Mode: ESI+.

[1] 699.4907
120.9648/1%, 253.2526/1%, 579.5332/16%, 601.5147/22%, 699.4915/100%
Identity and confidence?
Ion C37H73NaO8P+, likely [M+Na]+ of C37H73O8P; structure open. (p = 0.99). RT 6.8 min.
Peak assignments: 579.5332 C35H72NaO4+ | 601.5147 C37H70NaO4+ | 699.4915 C37H73NaO8P+ (precursor)

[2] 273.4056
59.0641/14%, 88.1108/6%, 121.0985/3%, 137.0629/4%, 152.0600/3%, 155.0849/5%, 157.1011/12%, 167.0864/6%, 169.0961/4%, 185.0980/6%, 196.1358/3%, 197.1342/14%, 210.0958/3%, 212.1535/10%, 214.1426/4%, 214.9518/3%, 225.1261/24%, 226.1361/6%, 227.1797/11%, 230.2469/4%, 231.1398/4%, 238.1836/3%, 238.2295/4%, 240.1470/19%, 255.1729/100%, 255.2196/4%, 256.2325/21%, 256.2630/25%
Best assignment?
No annotation. RT 1.2 min.

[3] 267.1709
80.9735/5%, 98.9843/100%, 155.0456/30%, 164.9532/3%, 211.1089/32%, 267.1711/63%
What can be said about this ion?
Best structure, with high confidence: Tributyl phosphate, CCCCOP(=O)(OCCCC)OCCCC (C12H27O4P, [M+H]+). Likely class: Organic phosphoric acids and derivatives. (p = 0.92). RT 1.1 min.
Peak assignments: 80.9735 H2O3P+ | 98.9843 H4O4P+ | 211.1089 C8H20O4P+ | 267.1711 C12H28O4P+ (precursor)
Ranked candidates for C12H27O4P [M+H]+: Tributyl phosphate, CCCCOP(=O)(OCCCC)OCCCC 92% | not listed 8%

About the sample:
Run type: standard
Material: lipid standards
Method: positive mode
Dataset: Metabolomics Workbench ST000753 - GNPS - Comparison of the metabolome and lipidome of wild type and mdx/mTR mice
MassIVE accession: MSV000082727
